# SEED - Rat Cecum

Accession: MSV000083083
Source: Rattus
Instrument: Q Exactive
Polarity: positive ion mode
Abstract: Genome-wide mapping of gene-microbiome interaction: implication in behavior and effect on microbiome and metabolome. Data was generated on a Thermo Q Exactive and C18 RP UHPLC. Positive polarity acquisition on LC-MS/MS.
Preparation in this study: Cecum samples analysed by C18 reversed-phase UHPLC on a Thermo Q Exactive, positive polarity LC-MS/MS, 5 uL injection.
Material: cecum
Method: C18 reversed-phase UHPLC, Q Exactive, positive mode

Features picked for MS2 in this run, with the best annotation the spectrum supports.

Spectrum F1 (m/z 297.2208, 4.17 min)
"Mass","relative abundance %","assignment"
"81.070","4","C6H9+"
"85.065","12","C5H9O+"
"93.070","4","C7H9+"
"95.086","5","C7H11+"
"131.086","3","C10H11+ loss of C11H18O"
"133.101","4","C10H13+ loss of C11H16O"
"143.085","5","C11H11+ loss of C10H18O"
"145.101","8","C11H13+ loss of C10H16O"
"147.117","3","C11H15+ loss of C10H14O"
"157.101","15","C12H13+ loss of C9H16O"
"159.117","7","C12H15+ loss of C9H14O"
"169.102","3","C13H13+ loss of C8H16O"
"171.117","10","C13H15+ loss of C8H14O"
"183.116","5","C14H15+ loss of C7H14O"
"185.133","8","C14H17+ loss of C7H12O"
"197.133","8","C15H17+ loss of C6H12O"
"199.148","4","C15H19+ loss of C6H10O"
"209.133","4","C16H17+ loss of C5H12O"
"213.164","4","C16H21+ loss of C5H8O"
"215.143","14","C15H19O+ loss of C6H10"
"223.148","6","C17H19+ loss of C4H10O"
"232.928","4",""
"237.163","4","C18H21+ loss of C3H8O"
"239.179","4","C18H23+ loss of C3H6O"
"241.159","7","C17H21O+ loss of C4H8"
"253.194","5","C19H25+ loss of C2H4O"
"279.210","21","C21H27+ loss of H2O"
"297.221","100","C21H29O+ (precursor)"
Assignment: The ion is C21H29O+.

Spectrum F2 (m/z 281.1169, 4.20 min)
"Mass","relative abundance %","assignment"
"105.070","5","C8H9+ loss of C10H8O3"
"107.049","6","C7H7O+ loss of C11H10O2"
"133.065","100","C9H9O+ loss of C9H8O2"
"134.068","4",""
"149.060","9","C9H9O2+ loss of C9H8O"
"245.095","7","C18H13O+ loss of 2 H2O"
"263.106","14","C18H15O2+ loss of H2O"
"281.117","16","C18H17O3+ (precursor)"
Assignment: The ion is C18H17O3+. Class: Furanoid lignans.

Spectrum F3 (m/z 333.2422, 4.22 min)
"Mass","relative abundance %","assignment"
"67.055","5","C5H7+"
"79.055","4","C6H7+"
"81.070","14","C6H9+"
"93.070","12","C7H9+"
"95.085","13","C7H11+"
"105.070","8","C8H9+"
"107.086","16","C8H11+"
"109.101","5","C8H13+"
"119.086","4","C9H11+"
"121.101","9","C9H13+"
"123.117","4","C9H15+"
"131.086","9","C10H11+"
"133.101","10","C10H13+"
"135.117","14","C10H15+ loss of C11H18O3"
"143.086","4","C11H11+ loss of C10H22O3"
"145.101","9","C11H13+ loss of C10H20O3"
"147.117","20","C11H15+ loss of C10H18O3"
"149.133","18","C11H17+ loss of C10H16O3"
"153.091","4","C9H13O2+ loss of C12H20O"
"159.117","11","C12H15+ loss of C9H18O3"
"161.132","17","C12H17+ loss of C9H16O3"
"173.133","4","C13H17+ loss of C8H16O3"
"175.148","4","C13H19+ loss of C8H14O3"
"185.133","4","C14H17+ loss of C7H16O3"
"279.210","11","C21H27+ loss of 3 H2O"
"297.221","14","C21H29O+ loss of 2 H2O"
"315.232","12","C21H31O2+ loss of H2O"
"333.242","100","C21H33O3+ (precursor)"
Assignment: Ion C21H33O3+, likely [M+H]+ of C21H32O3; structure open. Class: Steroids and steroid derivatives.
Candidates for C21H32O3 [M+H]+, with the chance of each: CC12CCC3C(CCC4CC(O)CCC43C)C1CC=C2C(=O)CO (in silico), p=0.10; Alfaxalone, CC(=O)C1CCC2C3CCC4CC(O)CCC4(C)C3C(=O)CC12C, p=0.07; CC(=O)C1=CC(O)C2C3CCC4CC(O)CCC4(C)C3CCC12C, p=0.06; CC(=O)C1CC2C3CCC4CC(O)CCC4(C)C3CCC2(C)C1=O, p=0.04; CC(=O)C12OC1CC1C3CCC4CC(O)CCC4(C)C3CCC12C, p=0.03; not listed, p=0.70

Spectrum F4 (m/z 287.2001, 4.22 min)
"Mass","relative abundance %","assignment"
"67.039","2",""
"93.070","3","C7H9+ loss of C12H18O2"
"95.085","4","C7H11+ loss of C12H16O2"
"105.070","3","C8H9+ loss of C11H18O2"
"105.113","3",""
"107.086","3","C8H11+ loss of C11H16O2"
"123.117","3","C9H15+ loss of C10H12O2"
"128.925","3",""
"133.101","4","C10H13+ loss of C9H14O2"
"163.111","3","C11H15O+ loss of C8H12O"
"211.146","3",""
"227.180","13","C17H23+ loss of C2H4O2"
"240.911","3",""
"269.189","13","C19H25O+ loss of H2O"
"274.203","3",""
"281.000","3",""
"287.200","100","C19H27O2+ (precursor)"
Assignment: The ion is C19H27O2+.
Candidates for C19H26O2 [M+H]+, with the chance of each: CC1=C2CC(=O)CCC2C2CCC3(C)C(=O)CCC3C2C1, p=0.21; androst-5-ene-3,17-dione, CC12CCC3C(CC=C4CC(=O)CCC43C)C1CCC2=O, p=0.08; CC12CCC3C(CC=C4CC(O)=CCC43C)C1CCC2=O, p=0.07; not listed, p=0.64

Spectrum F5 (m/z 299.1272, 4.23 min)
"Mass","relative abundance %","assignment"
"105.070","3","C8H9+ loss of C10H10O4"
"107.049","60","C7H7O+ (piece *Cc1cccc(O)c1)"
"121.065","4","C8H9O+ loss of C10H10O3"
"133.065","100","C9H9O+ loss of C9H10O3"
"134.069","4",""
"145.065","5","C10H9O+ loss of C8H10O3"
"149.060","7","C9H9O2+ loss of C9H10O2"
"159.080","5","C11H11O+ loss of C7H8O3"
"161.060","2","C10H9O2+ loss of C8H10O2"
"187.076","3","C12H11O2+ loss of C6H8O2"
"235.111","6","C17H15O+ loss of CH2O2 + H2O"
"245.097","8","C18H13O+ loss of 3 H2O"
"263.106","22","C18H15O2+ loss of 2 H2O"
"281.117","15","C18H17O3+ loss of H2O"
"299.126","7","C18H19O4+ (precursor)"
Assignment: C18H18O4, seen as [M+H]+. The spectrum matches Enterolactone, O=C1OCC(Cc2cccc(O)c2)C1Cc1cccc(O)c1 (MSI level 2).

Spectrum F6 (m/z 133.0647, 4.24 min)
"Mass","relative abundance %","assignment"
"72.937","2",""
"79.054","2",""
"79.966","1",""
"91.049","1",""
"91.054","10","C7H7+ loss of C2H2O"
"103.054","2",""
"105.070","59","C8H9+ loss of CO"
"106.074","2",""
"133.065","100","C9H9O+ (precursor)"
Assignment: The ion is C9H9O+.

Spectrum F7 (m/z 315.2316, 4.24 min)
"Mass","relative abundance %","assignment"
"81.070","14","C6H9+"
"93.070","13","C7H9+"
"95.086","14","C7H11+"
"105.070","9","C8H9+"
"107.086","15","C8H11+"
"109.101","17","C8H13+"
"121.102","14","C9H13+ loss of C12H18O2"
"123.116","7","C9H15+ loss of C12H16O2"
"131.085","8","C10H11+ loss of C11H20O2"
"133.101","7","C10H13+ loss of C11H18O2"
"135.117","10","C10H15+ loss of C11H16O2"
"143.085","4","C11H11+ loss of C10H20O2"
"145.101","10","C11H13+ loss of C10H18O2"
"147.117","10","C11H15+ loss of C10H16O2"
"149.132","10","C11H17+ loss of C10H14O2"
"153.091","4","C9H13O2+ loss of C12H18"
"159.117","10","C12H15+ loss of C9H16O2"
"161.132","13","C12H17+ loss of C9H14O2"
"163.148","8","C12H19+ loss of C9H12O2"
"171.117","4","C13H15+ loss of C8H16O2"
"173.133","7","C13H17+ loss of C8H14O2"
"175.148","9","C13H19+ loss of C8H12O2"
"185.132","8","C14H17+ loss of C7H14O2"
"199.148","8","C15H19+ loss of C6H12O2"
"255.210","30","C19H27+ loss of C2H4O2"
"256.136","4",""
"297.223","13",""
"315.231","100","C21H31O2+ (precursor)"
Assignment: The ion is C21H31O2+.

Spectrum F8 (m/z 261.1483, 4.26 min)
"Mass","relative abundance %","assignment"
"55.055","5","C4H7+"
"83.049","4","C5H7O+ loss of C11H14O2"
"99.044","38","C5H7O2+ loss of C11H14O"
"101.059","27","C5H9O2+ loss of C11H12O"
"119.085","11","C9H11+ loss of C7H10O3"
"129.055","5","C6H9O3+ loss of C10H12"
"133.101","27","C10H13+ loss of C6H8O3"
"135.080","7","C9H11O+ loss of C7H10O2"
"145.101","6","C11H13+ loss of C5H8O3"
"147.080","25","C10H11O+ loss of C6H10O2"
"155.086","6","C12H11+ loss of C4H10O3"
"159.081","28","C11H11O+ loss of C5H10O2"
"159.117","6","C12H15+ loss of C4H6O3"
"161.096","12","C11H13O+ loss of C5H8O2"
"163.076","13","C10H11O2+ loss of C6H10O"
"173.095","5","C12H13O+ loss of C4H8O2"
"173.132","15","C13H17+ loss of C3H4O3"
"182.108","4",""
"183.117","15","C14H15+ loss of C2H6O3"
"187.112","7","C13H15O+ loss of C3H6O2"
"197.132","18","C15H17+ loss of CH2O2 + H2O"
"199.112","29","C14H15O+ loss of C2H6O2"
"201.128","28","C14H17O+ loss of C2H4O2"
"215.143","56","C15H19O+ loss of CH2O2"
"225.128","17","C16H17O+ loss of 2 H2O"
"243.138","100","C16H19O2+ loss of H2O"
"244.141","6",""
"261.148","69","C16H21O3+ (precursor)"
Assignment: Ion C16H21O3+, likely [M+H]+ of C16H20O3; structure open.
Candidates, with the chance of each: CC(O)C=CC1C=CC(=O)C1=CCCCCCC(=O)O as [M+H-H2O]+, p=0.07; CC=CCC1C=CC(=O)C1=CCC1CCCC(=O)O1 as [M+H]+, p=0.05; not listed, p=0.88

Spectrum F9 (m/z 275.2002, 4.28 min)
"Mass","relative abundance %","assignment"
"67.055","10","C5H7+"
"79.054","9","C6H7+ loss of C12H20O2"
"80.100","5",""
"81.070","24","C6H9+ loss of C12H18O2"
"91.054","8","C7H7+ loss of C11H20O2"
"93.070","9","C7H9+ loss of C11H18O2"
"95.086","8","C7H11+ loss of C11H16O2"
"105.070","6","C8H9+ loss of C10H18O2"
"107.085","7","C8H11+ loss of C10H16O2"
"109.065","5","C7H9O+ loss of C11H18O"
"109.101","6","C8H13+ loss of C10H14O2"
"117.070","5","C9H9+ loss of C9H18O2"
"119.086","24","C9H11+ loss of C9H16O2"
"121.101","8","C9H13+ loss of C9H14O2"
"133.101","24","C10H13+ loss of C8H14O2"
"135.080","12","C9H11O+ loss of C9H16O"
"135.117","8","C10H15+ loss of C8H12O2"
"145.101","11","C11H13+ loss of C7H14O2"
"147.117","26","C11H15+ loss of C7H12O2"
"150.902","5",""
"161.132","6","C12H17+ loss of C6H10O2"
"275.200","100","C18H27O2+ (precursor)"
Assignment: The ion is C18H27O2+. Class: Fatty Acyls.

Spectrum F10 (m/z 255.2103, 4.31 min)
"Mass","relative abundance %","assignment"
"81.070","7","C6H9+ loss of C13H18"
"84.960","7",""
"107.085","8","C8H11+ loss of C11H16"
"133.102","5","C10H13+ loss of C9H14"
"145.102","8","C11H13+ loss of C8H14"
"159.117","19","C12H15+ loss of C7H12"
"199.148","8","C15H19+ loss of C4H8"
"232.928","10",""
"255.211","100","C19H27+ (precursor)"
Assignment: The ion is C19H27+. Class: Steroids and steroid derivatives.
Candidates for C19H30O2 [M+H-2H2O]+, with the chance of each: CC12CCC3C(CCC4CC(O)CCC43C)C1=CCC2O, p=0.21; CC12C=CCC1C1C(O)CC3CC(O)CCC3(C)C1CC2, p=0.10; not listed, p=0.69

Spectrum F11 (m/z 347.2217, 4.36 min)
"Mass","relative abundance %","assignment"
"81.070","2",""
"85.065","62","C5H9O+"
"107.085","5","C8H11+"
"121.101","2",""
"145.101","2",""
"185.133","2",""
"195.116","2",""
"203.142","2",""
"209.132","3",""
"211.147","2",""
"215.143","2",""
"223.147","2",""
"229.157","3",""
"241.159","6","C17H21O+ loss of C4H10O3"
"251.180","3","C19H23+ loss of C2H8O4"
"253.158","2",""
"267.174","7","C19H23O+ loss of C2H8O3"
"269.190","22","C19H25O+ loss of C2H6O3"
"270.192","2",""
"283.204","3",""
"285.186","2",""
"287.200","8","C19H27O2+ loss of C2H4O2"
"293.189","3","C21H25O+ loss of 3 H2O"
"303.196","2",""
"311.201","12","C21H27O2+ loss of 2 H2O"
"329.210","17",""
"330.214","2",""
"347.222","100","C21H31O4+ (precursor)"
Assignment: The ion is C21H31O4+. Class: Steroids and steroid derivatives.

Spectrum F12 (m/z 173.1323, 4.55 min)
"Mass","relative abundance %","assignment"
"90.903","4",""
"117.070","4","C9H9+ loss of C4H8"
"118.026","2",""
"122.019","5",""
"127.964","2",""
"131.085","43","C10H11+ loss of C3H6"
"131.930","5",""
"145.101","24","C11H13+ loss of C2H4"
"149.941","17",""
"150.014","15",""
"158.109","12","C12H14+•"
"173.132","100","C13H17+ (precursor)"
Assignment: The ion is C13H17+.
Candidates, with the chance of each: 1,4,4-trimethyl-2,3-dihydronaphthalen-1-ol, CC1(C)CCC(C)(O)c2ccccc21 as [M+H-H2O]+, p=0.18; 1,1,6-Trimethyl-1,2-dihydronaphthalene, Cc1ccc2c(c1)C=CCC2(C)C as [M+H]+, p=0.06; 2-(5,6,7,8-tetrahydronaphthalen-2-yl)propan-2-ol, CC(C)(O)c1ccc2c(c1)CCCC2 as [M+H-H2O]+, p=0.05; not listed, p=0.71
